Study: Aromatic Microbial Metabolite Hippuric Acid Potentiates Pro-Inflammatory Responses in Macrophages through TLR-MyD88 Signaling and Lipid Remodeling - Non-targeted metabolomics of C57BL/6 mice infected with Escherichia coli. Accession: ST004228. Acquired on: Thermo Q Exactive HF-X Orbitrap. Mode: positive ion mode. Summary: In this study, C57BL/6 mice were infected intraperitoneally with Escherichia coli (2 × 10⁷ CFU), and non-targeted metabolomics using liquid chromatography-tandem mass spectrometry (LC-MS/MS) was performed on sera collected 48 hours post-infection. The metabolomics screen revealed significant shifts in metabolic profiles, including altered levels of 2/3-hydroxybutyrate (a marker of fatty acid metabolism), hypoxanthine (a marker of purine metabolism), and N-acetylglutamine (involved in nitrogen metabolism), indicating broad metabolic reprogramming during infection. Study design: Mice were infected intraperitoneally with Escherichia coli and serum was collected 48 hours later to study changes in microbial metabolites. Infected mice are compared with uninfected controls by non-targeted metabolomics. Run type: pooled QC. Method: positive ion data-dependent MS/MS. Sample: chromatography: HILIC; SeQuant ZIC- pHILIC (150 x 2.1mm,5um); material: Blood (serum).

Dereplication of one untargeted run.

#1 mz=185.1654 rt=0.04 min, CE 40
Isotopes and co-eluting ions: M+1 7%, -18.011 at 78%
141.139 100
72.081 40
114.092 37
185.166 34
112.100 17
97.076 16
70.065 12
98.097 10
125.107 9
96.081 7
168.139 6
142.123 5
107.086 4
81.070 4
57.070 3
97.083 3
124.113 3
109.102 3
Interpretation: Ion formula C10H21N2O+; adduct and structure open.

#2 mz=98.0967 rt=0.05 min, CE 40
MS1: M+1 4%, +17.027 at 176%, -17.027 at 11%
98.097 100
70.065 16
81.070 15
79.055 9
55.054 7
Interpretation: Fragments: 81.070 C6H9+, 70.065 C4H8N+, 55.054 C4H7+. Ion formula C6H12N+; adduct and structure open.

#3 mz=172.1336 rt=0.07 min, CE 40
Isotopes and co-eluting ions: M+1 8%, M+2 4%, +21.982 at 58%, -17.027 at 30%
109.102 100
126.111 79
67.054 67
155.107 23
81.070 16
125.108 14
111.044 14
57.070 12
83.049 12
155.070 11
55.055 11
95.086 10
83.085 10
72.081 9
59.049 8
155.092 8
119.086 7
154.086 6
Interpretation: Ion formula C9H18NO2+; adduct and structure open.

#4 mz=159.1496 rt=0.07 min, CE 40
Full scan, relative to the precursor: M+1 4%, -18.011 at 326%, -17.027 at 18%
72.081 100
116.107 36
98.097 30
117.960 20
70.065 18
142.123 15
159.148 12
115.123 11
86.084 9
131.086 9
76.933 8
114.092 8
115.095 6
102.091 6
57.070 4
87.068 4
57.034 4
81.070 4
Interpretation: Peaks explained: 116.107 C6H14NO+, 98.097 C6H12N+, 72.081 C4H10N+. Tentative composition C8H19N2O+.

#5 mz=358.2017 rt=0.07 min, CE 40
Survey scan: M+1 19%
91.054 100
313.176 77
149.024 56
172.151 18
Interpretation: Ion formula C21H28NO4+; adduct and structure open.
Ranked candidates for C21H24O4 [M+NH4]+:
1-O-benzyl 2-O-hexan-2-yl benzene-1,2-dicarboxylate, CCCCC(C)OC(=O)c1ccccc1C(=O)OCc1ccccc1, p=0.10
not listed, p=0.90

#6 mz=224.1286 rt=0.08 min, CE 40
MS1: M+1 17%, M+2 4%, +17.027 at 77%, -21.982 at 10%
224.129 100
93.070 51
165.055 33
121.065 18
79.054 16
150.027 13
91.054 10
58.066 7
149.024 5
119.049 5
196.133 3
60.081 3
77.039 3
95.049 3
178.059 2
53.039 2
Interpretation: Peaks explained: 165.055 C9H9O3+, 93.070 C7H9+. Ion formula C12H18NO3+; adduct and structure open.
Ranked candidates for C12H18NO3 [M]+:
tyrosine betaine, C[N+](C)(C)C(Cc1ccc(O)cc1)C(=O)O, p=0.10
C[N+](C)(C)CC(OC(=O)O)c1ccccc1 (in silico), p=0.05
not listed, p=0.85

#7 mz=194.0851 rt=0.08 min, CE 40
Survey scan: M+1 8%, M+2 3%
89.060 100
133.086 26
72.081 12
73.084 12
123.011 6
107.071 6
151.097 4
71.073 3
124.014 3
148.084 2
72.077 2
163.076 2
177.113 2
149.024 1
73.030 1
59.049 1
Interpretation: Ion formula C7H16NO3S+; adduct and structure open.

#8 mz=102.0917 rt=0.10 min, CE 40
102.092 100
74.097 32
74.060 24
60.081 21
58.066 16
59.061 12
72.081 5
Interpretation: Ion formula C5H12NO+; adduct and structure open.

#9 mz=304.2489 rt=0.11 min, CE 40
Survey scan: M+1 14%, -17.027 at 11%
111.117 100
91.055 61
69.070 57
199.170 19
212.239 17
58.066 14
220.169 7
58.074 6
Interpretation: Fragment formulas: 199.170 C12H23O2+, 111.117 C8H15+, 91.055 C7H7+, 69.070 C5H9+. Ion formula C16H34NO4+; adduct and structure open.

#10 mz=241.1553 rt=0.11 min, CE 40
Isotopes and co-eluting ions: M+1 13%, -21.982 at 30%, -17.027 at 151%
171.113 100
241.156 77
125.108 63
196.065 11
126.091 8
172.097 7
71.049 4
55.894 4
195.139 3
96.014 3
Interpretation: Fragments: 172.097 C8H14NO3+, 171.113 C8H15N2O2+, 126.091 C7H12NO+, 125.108 C7H13N2+. Ion formula C12H21N2O3+; adduct and structure open.

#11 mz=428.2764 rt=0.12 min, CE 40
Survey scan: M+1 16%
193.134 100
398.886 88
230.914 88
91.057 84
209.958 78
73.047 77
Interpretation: Unassigned.

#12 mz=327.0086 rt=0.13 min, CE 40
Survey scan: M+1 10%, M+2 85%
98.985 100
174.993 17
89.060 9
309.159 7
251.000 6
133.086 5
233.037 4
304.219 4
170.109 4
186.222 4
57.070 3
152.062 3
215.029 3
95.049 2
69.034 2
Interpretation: Ion formula C9H19Cl3O4P+; adduct and structure open.
Ranked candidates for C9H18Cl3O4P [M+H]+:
Tris(1-chloro-2-propyl)phosphate, CC(CCl)OP(=O)(OC(C)CCl)OC(C)CCl, p=0.28
bis(1-chloropropan-2-yl) 2-chloropropyl phosphate, CC(Cl)COP(=O)(OC(C)CCl)OC(C)CCl, p=0.05
Tris(2-chloropropyl) phosphate, CC(Cl)COP(=O)(OCC(C)Cl)OCC(C)Cl, p=0.04
not listed, p=0.63

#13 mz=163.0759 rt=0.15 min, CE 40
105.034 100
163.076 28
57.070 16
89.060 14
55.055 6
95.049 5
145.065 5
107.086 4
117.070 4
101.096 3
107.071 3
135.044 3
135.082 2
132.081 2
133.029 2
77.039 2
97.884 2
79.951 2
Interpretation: Main product ions: 105.034 C7H5O+, 55.055 C4H7+. Ion formula C10H11O2+; adduct and structure open.
Ranked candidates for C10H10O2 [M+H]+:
Benzoylacetone, CC(=O)CC(=O)c1ccccc1, p=0.48
Allyl benzoate, C=CCOC(=O)c1ccccc1, p=0.10
not listed, p=0.42

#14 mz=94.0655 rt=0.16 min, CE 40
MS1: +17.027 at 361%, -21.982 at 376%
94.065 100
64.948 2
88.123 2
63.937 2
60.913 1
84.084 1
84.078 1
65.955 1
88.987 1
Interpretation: Unassigned.

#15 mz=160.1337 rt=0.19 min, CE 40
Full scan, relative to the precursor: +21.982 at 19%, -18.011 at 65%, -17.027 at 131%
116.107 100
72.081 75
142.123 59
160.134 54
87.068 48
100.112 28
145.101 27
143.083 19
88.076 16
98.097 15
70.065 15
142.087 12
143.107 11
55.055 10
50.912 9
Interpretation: Ion formula C8H18NO2+; adduct and structure open.

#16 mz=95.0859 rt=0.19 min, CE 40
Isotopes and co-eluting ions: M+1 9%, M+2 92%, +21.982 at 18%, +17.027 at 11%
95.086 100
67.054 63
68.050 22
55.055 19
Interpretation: Assigned ions: 67.054 C5H7+, 55.055 C4H7+. Ion formula C7H11+; adduct and structure open.

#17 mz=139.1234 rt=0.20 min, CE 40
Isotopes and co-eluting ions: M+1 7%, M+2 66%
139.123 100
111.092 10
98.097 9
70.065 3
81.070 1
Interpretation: Ion formula C8H15N2+; adduct and structure open.

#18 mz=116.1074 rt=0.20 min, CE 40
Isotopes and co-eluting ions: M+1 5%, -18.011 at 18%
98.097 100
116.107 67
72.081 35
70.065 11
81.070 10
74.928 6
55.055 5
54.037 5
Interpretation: Ion formula C6H14NO+; adduct and structure open.

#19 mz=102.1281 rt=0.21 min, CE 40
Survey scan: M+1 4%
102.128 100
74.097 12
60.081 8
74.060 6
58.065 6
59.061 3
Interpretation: Ion formula C6H16N+; adduct and structure open.

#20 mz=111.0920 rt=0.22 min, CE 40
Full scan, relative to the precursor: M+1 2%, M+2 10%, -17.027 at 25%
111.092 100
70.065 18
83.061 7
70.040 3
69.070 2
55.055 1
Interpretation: Main product ions: 83.061 C4H7N2+, 70.065 C4H8N+, 69.070 C5H9+, 55.055 C4H7+. Ion formula C6H11N2+; adduct and structure open.

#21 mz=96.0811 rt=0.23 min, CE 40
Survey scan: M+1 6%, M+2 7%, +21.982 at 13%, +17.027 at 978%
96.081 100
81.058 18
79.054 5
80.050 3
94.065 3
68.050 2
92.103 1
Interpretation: Main product ions: 80.050 C5H6N+, 79.054 C6H7+, 68.050 C4H6N+. Ion formula C6H10N+; adduct and structure open.

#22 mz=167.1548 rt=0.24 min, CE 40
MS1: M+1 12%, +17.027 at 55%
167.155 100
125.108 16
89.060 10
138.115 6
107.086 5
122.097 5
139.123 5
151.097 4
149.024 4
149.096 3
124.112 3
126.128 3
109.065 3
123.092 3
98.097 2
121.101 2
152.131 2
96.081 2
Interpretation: Ion formula C10H19N2+; adduct and structure open.

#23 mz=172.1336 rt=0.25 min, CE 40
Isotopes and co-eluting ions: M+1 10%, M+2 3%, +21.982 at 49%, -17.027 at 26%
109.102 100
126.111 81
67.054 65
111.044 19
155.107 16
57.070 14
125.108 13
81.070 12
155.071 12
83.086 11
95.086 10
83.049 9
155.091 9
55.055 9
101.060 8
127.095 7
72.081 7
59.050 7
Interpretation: Ion formula C9H18NO2+; adduct and structure open.

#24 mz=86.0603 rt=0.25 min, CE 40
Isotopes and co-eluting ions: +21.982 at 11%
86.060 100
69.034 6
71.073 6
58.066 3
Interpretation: Peaks explained: 69.034 C4H5O+, 58.066 C3H8N+. Likely formula C4H7NO ([M+H]+, ion C4H8NO+).
Ranked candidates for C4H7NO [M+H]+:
2-Pyrrolidinone, OC1=NCCC1, p=0.15
not listed, p=0.85

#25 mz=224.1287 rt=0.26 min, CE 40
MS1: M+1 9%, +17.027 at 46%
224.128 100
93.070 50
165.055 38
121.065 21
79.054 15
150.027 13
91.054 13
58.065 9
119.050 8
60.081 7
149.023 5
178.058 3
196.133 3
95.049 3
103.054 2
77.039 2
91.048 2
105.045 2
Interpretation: Ion formula C12H18NO3+; adduct and structure open.
Ranked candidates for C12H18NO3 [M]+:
tyrosine betaine, C[N+](C)(C)C(Cc1ccc(O)cc1)C(=O)O, p=0.10
C[N+](C)(C)CC(OC(=O)O)c1ccccc1 (in silico), p=0.05
not listed, p=0.85

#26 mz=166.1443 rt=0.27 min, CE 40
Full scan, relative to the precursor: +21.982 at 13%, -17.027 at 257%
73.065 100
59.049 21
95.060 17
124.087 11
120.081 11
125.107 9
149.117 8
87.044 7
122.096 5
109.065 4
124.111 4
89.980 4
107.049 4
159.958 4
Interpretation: Peaks explained: 149.117 C7H17O3+, 87.044 C4H7O2+, 73.065 C4H9O+, 59.049 C3H7O+. Likely formula C7H16O3 ([M+NH4]+, ion C7H20NO3+).
Ranked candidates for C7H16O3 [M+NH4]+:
1-(1-methoxypropan-2-yloxy)propan-2-ol, COCC(C)OCC(C)O, p=0.09
1-(2-methoxypropoxy)propan-2-ol, COC(C)COCC(C)O, p=0.04
2-(1-methoxypropan-2-yloxy)propan-1-ol, COCC(C)OC(C)CO, p=0.04
1-ethoxy-2-(2-methoxyethoxy)ethane, CCOCCOCCOC, p=0.03
not listed, p=0.80

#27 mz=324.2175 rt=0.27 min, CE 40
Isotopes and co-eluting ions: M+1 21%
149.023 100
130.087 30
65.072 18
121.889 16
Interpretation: Ion formula C18H30NO4+; adduct and structure open.

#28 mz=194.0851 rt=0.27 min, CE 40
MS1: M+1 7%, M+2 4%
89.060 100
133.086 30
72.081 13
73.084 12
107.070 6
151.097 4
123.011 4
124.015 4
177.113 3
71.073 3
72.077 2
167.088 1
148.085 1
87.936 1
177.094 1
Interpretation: Tentative composition C7H16NO3S+.

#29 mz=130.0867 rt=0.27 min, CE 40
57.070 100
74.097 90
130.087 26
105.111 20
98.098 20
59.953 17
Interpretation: Ion formula C6H12NO2+; adduct and structure open.
